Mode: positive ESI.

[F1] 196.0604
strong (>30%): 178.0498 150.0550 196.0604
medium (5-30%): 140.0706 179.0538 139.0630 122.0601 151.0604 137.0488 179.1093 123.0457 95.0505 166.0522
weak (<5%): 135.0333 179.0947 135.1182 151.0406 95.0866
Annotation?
Ion C9H10NO4+, likely [M+H]+ of C9H9NO4; structure open. RT = 14 s.
Fragment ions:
- 122.0601 C7H8NO+ (C2H2O3 lost)
- 140.0706 C7H10NO2+ (C2O2 lost)
- 150.0550 C8H8NO2+ (CH2O2 lost)
- 178.0498 C9H8NO3+ (H2O lost)
- 196.0604 C9H10NO4+ (precursor)
Possible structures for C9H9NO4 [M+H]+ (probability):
- 2-Hydroxy-7-methoxy-2H-1,4-benzoxazin-3(4H)-one, COc1ccc2c(c1)OC(O)C(=O)N2: 0.37
- none of these: 0.63

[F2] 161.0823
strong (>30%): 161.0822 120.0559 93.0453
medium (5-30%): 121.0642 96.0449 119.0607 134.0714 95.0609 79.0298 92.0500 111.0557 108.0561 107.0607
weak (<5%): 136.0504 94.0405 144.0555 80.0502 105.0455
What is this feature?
The ion is C8H9N4+. RT = 17 s.
Fragment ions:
- 79.0298 C4H3N2+ (C4H6N2 lost)
- 92.0500 C6H6N+ (C2H3N3 lost)
- 93.0453 C5H5N2+ (C3H4N2 lost)
- 94.0405 C4H4N3+ (C4H5N lost)
- 95.0609 C5H7N2+ (C3H2N2 lost)
- 107.0607 C6H7N2+ (C2H2N2 lost)
- 108.0561 C5H6N3+ (C3H3N lost)
- 119.0607 C7H7N2+ (CH2N2 lost)
- 120.0559 C6H6N3+ (C2H3N lost)
- 121.0642 C6H7N3+•
- 134.0714 C7H8N3+ (HCN lost)
- 144.0555 C8H6N3+ (NH3 lost)
- 161.0822 C8H9N4+ (precursor)

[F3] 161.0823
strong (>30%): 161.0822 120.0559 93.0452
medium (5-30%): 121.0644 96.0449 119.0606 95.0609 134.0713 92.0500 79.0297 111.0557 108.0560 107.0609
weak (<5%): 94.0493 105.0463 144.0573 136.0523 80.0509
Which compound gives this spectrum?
The ion is C8H9N4+. RT = 27 s.
Fragment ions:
- 79.0297 C4H3N2+ (C4H6N2 lost)
- 92.0500 C6H6N+ (C2H3N3 lost)
- 93.0452 C5H5N2+ (C3H4N2 lost)
- 95.0609 C5H7N2+ (C3H2N2 lost)
- 107.0609 C6H7N2+ (C2H2N2 lost)
- 108.0560 C5H6N3+ (C3H3N lost)
- 119.0606 C7H7N2+ (CH2N2 lost)
- 120.0559 C6H6N3+ (C2H3N lost)
- 121.0644 C6H7N3+•
- 134.0713 C7H8N3+ (HCN lost)
- 161.0822 C8H9N4+ (precursor)

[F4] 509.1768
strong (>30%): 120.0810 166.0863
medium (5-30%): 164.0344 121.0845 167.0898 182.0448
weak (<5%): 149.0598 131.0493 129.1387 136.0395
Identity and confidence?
Unknown. RT = 36 s

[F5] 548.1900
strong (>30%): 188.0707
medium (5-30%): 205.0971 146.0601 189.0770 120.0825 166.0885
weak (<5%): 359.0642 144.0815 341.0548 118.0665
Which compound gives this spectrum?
Unassigned. RT = 38 s

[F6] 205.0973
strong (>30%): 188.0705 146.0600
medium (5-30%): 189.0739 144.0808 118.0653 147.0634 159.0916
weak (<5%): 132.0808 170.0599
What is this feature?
Level 2: Tryptophan | C11H12N2O2 | [M+H]+ | NC(Cc1c[nH]c2ccccc12)C(=O)O Could also be O=C(O)CNCc1c[nH]c2ccccc12. Belongs to Indoles and derivatives. May be an in-source fragment of F5. RT = 39 s.
Fragment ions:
- 118.0653 C8H8N+ (C3H5NO2 lost)
- 132.0808 C9H10N+ (C2H3NO2 lost)
- 144.0808 C10H10N+ (CH3NO2 lost)
- 146.0600 C9H8NO+ (C2H5NO lost)
- 159.0916 C10H11N2+ (CH2O2 lost)
- 170.0599 C11H8NO+ (H2O + NH3 lost)
- 188.0705 C11H10NO2+ (NH3 lost)

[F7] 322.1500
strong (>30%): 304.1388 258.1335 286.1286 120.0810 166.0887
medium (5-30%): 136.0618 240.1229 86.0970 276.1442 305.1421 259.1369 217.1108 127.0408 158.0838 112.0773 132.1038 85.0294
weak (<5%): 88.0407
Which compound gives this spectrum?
Ion C13H24NO8+, likely [M+H]+ of C13H23NO8; structure open. Class: Carboxylic acids and derivatives. RT = 40 s.
Fragment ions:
- 85.0294 C4H5O2+
- 86.0970 C5H12N+
- 120.0810 C8H10N+
- 136.0618 C4H10NO4+
- 240.1229 C12H18NO4+ (CH6O4 lost)
- 258.1335 C12H20NO5+ (CH2O2 + H2O lost)
- 276.1442 C12H22NO6+ (CH2O2 lost)
- 286.1286 C13H20NO6+ (2 H2O lost)
- 304.1388 C13H22NO7+ (H2O lost)

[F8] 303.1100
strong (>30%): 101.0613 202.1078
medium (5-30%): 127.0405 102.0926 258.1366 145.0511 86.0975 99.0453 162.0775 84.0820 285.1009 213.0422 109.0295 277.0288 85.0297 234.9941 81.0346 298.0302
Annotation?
No confident match or formula. RT = 41 s

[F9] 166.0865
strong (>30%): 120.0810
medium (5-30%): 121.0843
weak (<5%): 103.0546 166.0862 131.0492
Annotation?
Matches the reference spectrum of Phenylalanine. Formula C9H11NO2, ion [M+H]+, structure NC(Cc1ccccc1)C(=O)O. Belongs to Organic acids and derivatives / Carboxylic acids and derivatives. Possibly an in-source product of F7. RT = 43 s.
Fragment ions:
- 103.0546 C8H7+ (CH5NO2 lost)
- 120.0810 C8H10N+ (CH2O2 lost)
- 131.0492 C9H7O+ (H2O + NH3 lost)
- 166.0862 C9H12NO2+ (precursor)

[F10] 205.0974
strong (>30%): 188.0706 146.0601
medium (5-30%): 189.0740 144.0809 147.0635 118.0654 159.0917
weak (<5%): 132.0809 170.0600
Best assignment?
[M+H]+ of Tryptophan (C11H12N2O2); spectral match. NC(Cc1c[nH]c2ccccc12)C(=O)O Ambiguous: O=C(O)CNCc1c[nH]c2ccccc12 fits too. Class: Indoles and derivatives. RT = 44 s.
Fragment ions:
- 118.0654 C8H8N+ (C3H5NO2 lost)
- 132.0809 C9H10N+ (C2H3NO2 lost)
- 144.0809 C10H10N+ (CH3NO2 lost)
- 146.0601 C9H8NO+ (C2H5NO lost)
- 159.0917 C10H11N2+ (CH2O2 lost)
- 170.0600 C11H8NO+ (H2O + NH3 lost)
- 188.0706 C11H10NO2+ (NH3 lost)

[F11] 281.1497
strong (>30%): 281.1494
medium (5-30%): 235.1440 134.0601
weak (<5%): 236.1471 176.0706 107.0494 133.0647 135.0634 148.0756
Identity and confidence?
Best ion formula, uncertain: C14H21N2O4+. Class: Carboxylic acids and derivatives. RT = 47 s.
Fragment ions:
- 107.0494 C7H7O+
- 133.0647 C9H9O+
- 134.0601 C8H8NO+
- 176.0706 C10H10NO2+
- 235.1440 C13H19N2O2+ (CH2O2 lost)
- 281.1494 C14H21N2O4+ (precursor)
Possible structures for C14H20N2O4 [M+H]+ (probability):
- CCC(C)C(N=Cc1c(CO)cnc(C)c1O)C(=O)O: 0.17
- Val-Tyr, CC(C)C(N)C(=O)NC(Cc1ccc(O)cc1)C(=O)O: 0.03
- none of these: 0.80

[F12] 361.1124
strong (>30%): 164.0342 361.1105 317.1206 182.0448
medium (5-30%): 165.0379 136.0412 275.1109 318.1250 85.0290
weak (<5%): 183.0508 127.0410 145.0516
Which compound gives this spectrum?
Not annotated. RT = 47 s

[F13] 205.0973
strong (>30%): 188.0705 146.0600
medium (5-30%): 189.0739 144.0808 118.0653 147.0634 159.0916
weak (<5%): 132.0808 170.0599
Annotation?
[M+H]+ of Tryptophan (C11H12N2O2); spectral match. NC(Cc1c[nH]c2ccccc12)C(=O)O The isomer O=C(O)CNCc1c[nH]c2ccccc12 fits about as well. Class: Indoles and derivatives. RT = 50 s.
Fragment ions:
- 118.0653 C8H8N+ (C3H5NO2 lost)
- 132.0808 C9H10N+ (C2H3NO2 lost)
- 144.0808 C10H10N+ (CH3NO2 lost)
- 146.0600 C9H8NO+ (C2H5NO lost)
- 159.0916 C10H11N2+ (CH2O2 lost)
- 170.0599 C11H8NO+ (H2O + NH3 lost)
- 188.0705 C11H10NO2+ (NH3 lost)

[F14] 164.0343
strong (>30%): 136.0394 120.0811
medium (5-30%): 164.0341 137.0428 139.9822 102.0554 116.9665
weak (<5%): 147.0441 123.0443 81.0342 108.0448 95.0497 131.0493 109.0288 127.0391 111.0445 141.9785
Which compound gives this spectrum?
The ion is C8H6NO3+. RT = 50 s.
Fragment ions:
- 136.0394 C7H6NO2+ (CO lost)
- 164.0341 C8H6NO3+ (precursor)
Possible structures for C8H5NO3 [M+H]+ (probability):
- 6-hydroxy-1,3-benzoxazole-2-carbaldehyde, O=Cc1nc2ccc(O)cc2o1: 0.24
- 5-hydroxy-1,3-benzoxazole-2-carbaldehyde, O=Cc1nc2cc(O)ccc2o1: 0.12
- none of these: 0.64

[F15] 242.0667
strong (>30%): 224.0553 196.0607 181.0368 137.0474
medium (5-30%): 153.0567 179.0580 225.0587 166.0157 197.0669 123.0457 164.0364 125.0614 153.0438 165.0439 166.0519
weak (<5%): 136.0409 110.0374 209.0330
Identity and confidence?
The ion is C10H12NO6+. May be an in-source fragment. RT = 50 s.
Fragment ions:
- 137.0474 C7H7NO2+•
- 179.0580 C9H9NO3+•
- 181.0368 C8H7NO4+•
- 196.0607 C9H10NO4+ (CH2O2 lost)
- 224.0553 C10H10NO5+ (H2O lost)

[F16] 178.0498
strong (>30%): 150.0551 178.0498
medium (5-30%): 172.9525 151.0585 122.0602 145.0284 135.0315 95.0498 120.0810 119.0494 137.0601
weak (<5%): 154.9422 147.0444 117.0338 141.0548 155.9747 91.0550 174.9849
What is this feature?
The ion is C9H8NO3+. RT = 53 s.
Fragment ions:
- 95.0498 C6H7O+ (C3HNO2 lost)
- 119.0494 C8H7O+ (CHNO2 lost)
- 122.0602 C7H8NO+ (C2O2 lost)
- 150.0551 C8H8NO2+ (CO lost)
- 178.0498 C9H8NO3+ (precursor)
Possible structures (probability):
- 5-Methoxyisatin, COc1ccc2c(c1)C(=O)C(=O)N2 as [M+H]+: 0.10
- 2-Hydroxy-7-methoxy-2H-1,4-benzoxazin-3(4H)-one, COc1ccc2c(c1)OC(O)C(=O)N2 as [M+H-H2O]+: 0.03
- none of these: 0.87

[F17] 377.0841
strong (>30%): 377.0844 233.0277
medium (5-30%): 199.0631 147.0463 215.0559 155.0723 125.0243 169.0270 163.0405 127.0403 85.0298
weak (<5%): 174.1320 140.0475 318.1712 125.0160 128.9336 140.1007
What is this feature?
Chlorogenic Acid, O=C(C=Cc1ccc(O)c(O)c1)OC1CC(O)(C(=O)O)CC(O)C1O or a close isomer (C16H18O9, [M+Na]+). Class: Organooxygen compounds. RT = 55 s.
Fragment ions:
- 125.0243 C6H5O3+
- 127.0403 C6H7O3+
- 140.0475 C7H8O3+•
- 169.0270 C9H6NaO2+
- 215.0559 C9H11O6+
- 233.0277 C6H10NaO8+
- 377.0844 C16H18NaO9+ (precursor)
Possible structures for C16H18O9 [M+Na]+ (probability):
- Chlorogenic Acid, O=C(C=Cc1ccc(O)c(O)c1)OC1CC(O)(C(=O)O)CC(O)C1O: 0.44
- Cryptochlorogenic acid, O=C(C=Cc1ccc(O)c(O)c1)OC1C(O)CC(O)(C(=O)O)CC1O: 0.14
- 1-Caffeoylquinic acid, O=C(C=Cc1ccc(O)c(O)c1)OC1(C(=O)O)CC(O)C(O)C(O)C1: 0.10
- O=C(C=Cc1ccc(O)c(O)c1)OC1CC(O)C(C(=O)O)C(O)C1O: 0.07
- O=COC1(O)CC(O)C(OC(=O)C=Cc2ccc(O)c(O)c2)C(O)C1: 0.04
- none of these: 0.21

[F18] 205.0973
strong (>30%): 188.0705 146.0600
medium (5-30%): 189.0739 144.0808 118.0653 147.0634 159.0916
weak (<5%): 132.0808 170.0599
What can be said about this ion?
Tryptophan, C11H12N2O2, [M+H]+, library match (level 2). SMILES NC(Cc1c[nH]c2ccccc12)C(=O)O The isomer O=C(O)CNCc1c[nH]c2ccccc12 fits about as well. Class: Organoheterocyclic compounds / Indoles and derivatives. RT = 56 s.
Fragment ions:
- 118.0653 C8H8N+ (C3H5NO2 lost)
- 132.0808 C9H10N+ (C2H3NO2 lost)
- 144.0808 C10H10N+ (CH3NO2 lost)
- 146.0600 C9H8NO+ (C2H5NO lost)
- 159.0916 C10H11N2+ (CH2O2 lost)
- 170.0599 C11H8NO+ (H2O + NH3 lost)
- 188.0705 C11H10NO2+ (NH3 lost)

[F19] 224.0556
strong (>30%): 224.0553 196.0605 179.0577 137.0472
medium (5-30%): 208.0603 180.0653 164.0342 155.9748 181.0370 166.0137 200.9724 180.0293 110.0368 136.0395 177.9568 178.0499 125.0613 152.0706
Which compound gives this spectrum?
Best ion formula, uncertain: C10H10NO5+. RT = 56 s.
Fragment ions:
- 110.0368 C6H6O2+•
- 136.0395 C7H6NO2+ (C3H4O3 lost)
- 137.0472 C7H7NO2+•
- 152.0706 C8H10NO2+ (C2O3 lost)
- 164.0342 C8H6NO3+ (C2H4O2 lost)
- 166.0137 C7H4NO4+ (C3H6O lost)
- 178.0499 C9H8NO3+ (CH2O2 lost)
- 179.0577 C9H9NO3+•
- 180.0293 C8H6NO4+ (C2H4O lost)
- 180.0653 C9H10NO3+ (CO2 lost)
- 181.0370 C8H7NO4+•
- 196.0605 C9H10NO4+ (CO lost)
- 224.0553 C10H10NO5+ (precursor)

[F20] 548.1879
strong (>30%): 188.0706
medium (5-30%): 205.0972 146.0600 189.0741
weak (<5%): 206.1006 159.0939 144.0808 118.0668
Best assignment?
Not annotated. RT = 57 s

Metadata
Organism: Zea mays
Instrument: Q-Exactive
Method: Q-Exactive LC-MS/MS
Health: healthy
Study: 3D-Maize I
Repository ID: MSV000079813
